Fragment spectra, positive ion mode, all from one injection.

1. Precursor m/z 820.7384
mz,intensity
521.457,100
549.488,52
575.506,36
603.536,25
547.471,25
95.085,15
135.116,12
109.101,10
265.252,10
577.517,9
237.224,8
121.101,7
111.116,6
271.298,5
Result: triacylglycerol; TG 48:2; C51H94O6; [M+NH4]+. It comes off at 1622 s.
Fragment ions: 95.085 C7H11+; 109.101 C8H13+; 111.116 C8H15+; 121.101 C9H13+; 135.116 C10H15+; 265.252 C18H33O+; 521.457 C33H61O4+; 547.471 C35H63O4+; 549.488 C35H65O4+; 575.506 C37H67O4+; 603.536 C39H71O4+

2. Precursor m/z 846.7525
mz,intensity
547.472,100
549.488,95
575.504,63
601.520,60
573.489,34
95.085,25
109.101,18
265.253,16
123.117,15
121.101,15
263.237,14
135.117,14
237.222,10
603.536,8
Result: [M+NH4]+ of TG 50:3, C53H96O6 (rule-based lipid annotation). It comes off at 1625 s.
Fragment ions: 95.085 C7H11+; 109.101 C8H13+; 121.101 C9H13+; 123.117 C9H15+; 135.117 C10H15+; 237.222 C16H29O+; 263.237 C18H31O+; 265.253 C18H33O+; 547.472 C35H63O4+; 549.488 C35H65O4+; 573.489 C37H65O4+; 575.504 C37H67O4+; 601.520 C39H69O4+; 603.536 C39H71O4+

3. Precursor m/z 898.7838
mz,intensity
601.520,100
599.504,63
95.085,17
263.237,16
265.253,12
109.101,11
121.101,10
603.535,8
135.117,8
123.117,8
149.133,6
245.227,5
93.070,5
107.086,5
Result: [M+NH4]+ of TG 54:5, C57H100O6 (rule-based lipid annotation). It comes off at 1633 s.
Fragment ions: 93.070 C7H9+; 95.085 C7H11+; 107.086 C8H11+; 109.101 C8H13+; 121.101 C9H13+; 123.117 C9H15+; 135.117 C10H15+; 149.133 C11H17+; 245.227 C18H29+; 263.237 C18H31O+; 265.253 C18H33O+; 599.504 C39H67O4+; 601.520 C39H69O4+; 603.535 C39H71O4+

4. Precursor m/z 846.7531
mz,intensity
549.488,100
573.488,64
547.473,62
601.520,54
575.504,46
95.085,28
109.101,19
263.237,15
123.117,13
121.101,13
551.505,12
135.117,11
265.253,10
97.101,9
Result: Level 3: TG 50:3 | C53H96O6 | [M+NH4]+. Only the total of carbons and double bonds is known. It comes off at 1634 s.
Fragment ions: 95.085 C7H11+; 97.101 C7H13+; 109.101 C8H13+; 121.101 C9H13+; 123.117 C9H15+; 135.117 C10H15+; 263.237 C18H31O+; 265.253 C18H33O+; 547.473 C35H63O4+; 549.488 C35H65O4+; 551.505 C35H67O4+; 573.488 C37H65O4+; 575.504 C37H67O4+; 601.520 C39H69O4+

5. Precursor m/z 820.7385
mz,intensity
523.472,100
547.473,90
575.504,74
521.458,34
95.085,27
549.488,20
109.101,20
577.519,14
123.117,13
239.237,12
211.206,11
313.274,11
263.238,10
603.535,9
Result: [M+NH4]+ of TG 48:2, C51H94O6 (rule-based lipid annotation). Only the total of carbons and double bonds is known. It comes off at 1637 s.
Fragment ions: 95.085 C7H11+; 109.101 C8H13+; 123.117 C9H15+; 211.206 C14H27O+; 239.237 C16H31O+; 263.238 C18H31O+; 313.274 C19H37O3+; 521.458 C33H61O4+; 523.472 C33H63O4+; 547.473 C35H63O4+; 549.488 C35H65O4+; 575.504 C37H67O4+; 577.519 C37H69O4+; 603.535 C39H71O4+

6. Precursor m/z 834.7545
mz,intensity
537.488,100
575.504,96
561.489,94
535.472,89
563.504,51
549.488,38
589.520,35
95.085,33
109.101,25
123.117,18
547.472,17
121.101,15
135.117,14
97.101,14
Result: Level 3: TG 49:2 | C52H96O6 | [M+NH4]+. It comes off at 1638 s.
Fragment ions: 95.085 C7H11+; 97.101 C7H13+; 109.101 C8H13+; 121.101 C9H13+; 123.117 C9H15+; 135.117 C10H15+; 535.472 C34H63O4+; 537.488 C34H65O4+; 547.472 C35H63O4+; 549.488 C35H65O4+; 561.489 C36H65O4+; 563.504 C36H67O4+; 575.504 C37H67O4+; 589.520 C38H69O4+

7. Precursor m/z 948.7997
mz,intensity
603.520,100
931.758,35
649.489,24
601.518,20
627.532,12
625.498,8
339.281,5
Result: Composition C61H106NO6+; not identified further. Estimated probability 0.95. It comes off at 1639 s.
Fragment ions: 601.518 C39H69O4+; 603.520 C38H69NO4+•

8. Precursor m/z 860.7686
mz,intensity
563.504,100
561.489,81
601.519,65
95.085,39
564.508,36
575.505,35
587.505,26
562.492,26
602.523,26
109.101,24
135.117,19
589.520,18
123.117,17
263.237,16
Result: [M+NH4]+ of TG 51:3, C54H98O6 (rule-based lipid annotation). Sum composition; the individual chains are not resolved. It comes off at 1641 s.
Fragment ions: 95.085 C7H11+; 109.101 C8H13+; 123.117 C9H15+; 135.117 C10H15+; 263.237 C18H31O+; 561.489 C36H65O4+; 563.504 C36H67O4+; 575.505 C37H67O4+; 587.505 C38H67O4+; 589.520 C38H69O4+; 601.519 C39H69O4+

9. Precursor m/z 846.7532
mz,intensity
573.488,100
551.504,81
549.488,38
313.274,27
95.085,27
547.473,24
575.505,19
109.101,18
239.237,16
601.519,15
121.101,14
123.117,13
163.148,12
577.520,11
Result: triacylglycerol; TG 50:3; C53H96O6; [M+NH4]+. Sum composition; the individual chains are not resolved. It comes off at 1642 s.
Fragment ions: 95.085 C7H11+; 109.101 C8H13+; 121.101 C9H13+; 123.117 C9H15+; 163.148 C12H19+; 239.237 C16H31O+; 313.274 C19H37O3+; 547.473 C35H63O4+; 549.488 C35H65O4+; 551.504 C35H67O4+; 573.488 C37H65O4+; 575.505 C37H67O4+; 577.520 C37H69O4+; 601.519 C39H69O4+

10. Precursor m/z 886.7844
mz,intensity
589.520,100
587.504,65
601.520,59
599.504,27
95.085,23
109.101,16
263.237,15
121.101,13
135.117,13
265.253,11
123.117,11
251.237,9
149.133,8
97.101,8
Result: triacylglycerol; TG 53:4; C56H100O6; [M+NH4]+. It comes off at 1643 s.
Fragment ions: 95.085 C7H11+; 97.101 C7H13+; 109.101 C8H13+; 121.101 C9H13+; 123.117 C9H15+; 135.117 C10H15+; 149.133 C11H17+; 251.237 C17H31O+; 263.237 C18H31O+; 265.253 C18H33O+; 587.504 C38H67O4+; 589.520 C38H69O4+; 599.504 C39H67O4+; 601.520 C39H69O4+

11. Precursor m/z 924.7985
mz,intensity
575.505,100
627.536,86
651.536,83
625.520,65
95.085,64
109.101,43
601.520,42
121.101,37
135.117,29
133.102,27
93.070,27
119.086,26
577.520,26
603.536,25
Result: Lipid: TG 56:6 (C59H102O6, [M+NH4]+). It comes off at 1645 s.
Fragment ions: 93.070 C7H9+; 95.085 C7H11+; 109.101 C8H13+; 119.086 C9H11+; 121.101 C9H13+; 133.102 C10H13+; 135.117 C10H15+; 575.505 C37H67O4+; 577.520 C37H69O4+; 601.520 C39H69O4+; 603.536 C39H71O4+; 625.520 C41H69O4+; 627.536 C41H71O4+; 651.536 C43H71O4+

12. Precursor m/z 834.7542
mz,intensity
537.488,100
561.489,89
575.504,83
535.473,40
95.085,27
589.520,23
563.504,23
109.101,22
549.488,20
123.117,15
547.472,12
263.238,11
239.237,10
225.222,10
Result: triacylglycerol; TG 49:2; C52H96O6; [M+NH4]+. It comes off at 1646 s.
Fragment ions: 95.085 C7H11+; 109.101 C8H13+; 123.117 C9H15+; 225.222 C15H29O+; 239.237 C16H31O+; 263.238 C18H31O+; 535.473 C34H63O4+; 537.488 C34H65O4+; 547.472 C35H63O4+; 549.488 C35H65O4+; 561.489 C36H65O4+; 563.504 C36H67O4+; 575.504 C37H67O4+; 589.520 C38H69O4+

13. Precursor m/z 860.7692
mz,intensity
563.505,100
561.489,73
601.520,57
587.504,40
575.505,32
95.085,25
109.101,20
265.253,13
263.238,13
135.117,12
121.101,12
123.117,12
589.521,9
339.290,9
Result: triacylglycerol; TG 51:3; C54H98O6; [M+NH4]+. It comes off at 1648 s.
Fragment ions: 95.085 C7H11+; 109.101 C8H13+; 121.101 C9H13+; 123.117 C9H15+; 135.117 C10H15+; 263.238 C18H31O+; 265.253 C18H33O+; 339.290 C21H39O3+; 561.489 C36H65O4+; 563.505 C36H67O4+; 575.505 C37H67O4+; 587.504 C38H67O4+; 589.521 C38H69O4+; 601.520 C39H69O4+

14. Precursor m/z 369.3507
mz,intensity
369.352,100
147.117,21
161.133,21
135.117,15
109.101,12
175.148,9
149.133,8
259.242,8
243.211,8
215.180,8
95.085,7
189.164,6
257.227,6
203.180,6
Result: Composition C27H45+; not identified further. Estimated probability 1.00. It comes off at 1651 s.
Fragment ions: 95.085 C7H11+; 109.101 C8H13+; 135.117 C10H15+; 147.117 C11H15+; 149.133 C11H17+; 161.133 C12H17+; 175.148 C13H19+; 189.164 C14H21+; 203.180 C15H23+; 215.180 C16H23+; 243.211 C18H27+; 257.227 C19H29+; 259.242 C19H31+; 369.352 precursor

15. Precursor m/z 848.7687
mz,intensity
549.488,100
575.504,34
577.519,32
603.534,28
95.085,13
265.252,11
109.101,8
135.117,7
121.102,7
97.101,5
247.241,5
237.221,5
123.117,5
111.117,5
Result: Level 3: TG 50:2 | C53H98O6 | [M+NH4]+. It comes off at 1652 s.
Fragment ions: 95.085 C7H11+; 97.101 C7H13+; 109.101 C8H13+; 111.117 C8H15+; 121.102 C9H13+; 123.117 C9H15+; 135.117 C10H15+; 237.221 C16H29O+; 247.241 C18H31+; 265.252 C18H33O+; 549.488 C35H65O4+; 575.504 C37H67O4+; 577.519 C37H69O4+; 603.534 C39H71O4+

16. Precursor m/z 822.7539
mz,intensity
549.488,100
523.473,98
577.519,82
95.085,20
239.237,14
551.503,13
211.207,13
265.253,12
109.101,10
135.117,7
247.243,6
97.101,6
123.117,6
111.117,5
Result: Level 3: TG 48:1 | C51H96O6 | [M+NH4]+. Sum composition; the individual chains are not resolved. It comes off at 1653 s.
Fragment ions: 95.085 C7H11+; 97.101 C7H13+; 109.101 C8H13+; 111.117 C8H15+; 123.117 C9H15+; 135.117 C10H15+; 239.237 C16H31O+; 247.243 C18H31+; 265.253 C18H33O+; 523.473 C33H63O4+; 549.488 C35H65O4+; 551.503 C35H67O4+; 577.519 C37H69O4+

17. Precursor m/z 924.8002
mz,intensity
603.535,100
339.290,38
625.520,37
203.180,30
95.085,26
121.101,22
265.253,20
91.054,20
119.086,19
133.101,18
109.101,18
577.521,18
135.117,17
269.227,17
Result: Lipid: TG 56:6 (C59H102O6, [M+NH4]+). Only the total of carbons and double bonds is known. It comes off at 1653 s.
Fragment ions: 91.054 C7H7+; 95.085 C7H11+; 109.101 C8H13+; 119.086 C9H11+; 121.101 C9H13+; 133.101 C10H13+; 135.117 C10H15+; 203.180 C15H23+; 265.253 C18H33O+; 269.227 C20H29+; 339.290 C21H39O3+; 577.521 C37H69O4+; 603.535 C39H71O4+; 625.520 C41H69O4+

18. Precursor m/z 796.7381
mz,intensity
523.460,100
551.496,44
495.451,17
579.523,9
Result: Composition C49H98NO6+; not identified further. Class: Glycerolipids. Estimated probability 1.00. It comes off at 1655 s.

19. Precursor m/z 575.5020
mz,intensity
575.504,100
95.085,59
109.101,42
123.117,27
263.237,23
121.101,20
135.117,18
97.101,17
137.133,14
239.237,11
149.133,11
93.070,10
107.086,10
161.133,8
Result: Composition C37H67O4+; not identified further. Class: Glycerolipids. Estimated probability 0.99. It comes off at 1657 s.
Fragment ions: 93.070 C7H9+; 95.085 C7H11+; 97.101 C7H13+; 107.086 C8H11+; 109.101 C8H13+; 121.101 C9H13+; 123.117 C9H15+; 135.117 C10H15+; 137.133 C10H17+; 149.133 C11H17+; 161.133 C12H17+; 239.237 C16H31O+; 263.237 C18H31O+; 575.504 precursor

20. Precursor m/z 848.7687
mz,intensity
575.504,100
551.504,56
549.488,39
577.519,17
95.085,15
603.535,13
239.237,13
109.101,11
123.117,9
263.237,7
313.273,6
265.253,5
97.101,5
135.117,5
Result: Level 3: TG 50:2 | C53H98O6 | [M+NH4]+. It comes off at 1663 s.
Fragment ions: 95.085 C7H11+; 97.101 C7H13+; 109.101 C8H13+; 123.117 C9H15+; 135.117 C10H15+; 239.237 C16H31O+; 263.237 C18H31O+; 265.253 C18H33O+; 313.273 C19H37O3+; 549.488 C35H65O4+; 551.504 C35H67O4+; 575.504 C37H67O4+; 577.519 C37H69O4+; 603.535 C39H71O4+

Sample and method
Species: Homo sapiens
Acquired on: LTQ Velos ETD
Study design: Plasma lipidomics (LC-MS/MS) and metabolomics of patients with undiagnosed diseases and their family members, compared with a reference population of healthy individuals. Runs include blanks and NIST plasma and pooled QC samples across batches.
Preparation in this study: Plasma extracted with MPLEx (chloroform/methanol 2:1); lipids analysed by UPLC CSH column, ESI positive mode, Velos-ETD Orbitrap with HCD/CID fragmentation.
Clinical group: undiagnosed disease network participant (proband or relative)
Material: blood plasma
Method: LC-MS/MS lipidomics, positive mode
Study: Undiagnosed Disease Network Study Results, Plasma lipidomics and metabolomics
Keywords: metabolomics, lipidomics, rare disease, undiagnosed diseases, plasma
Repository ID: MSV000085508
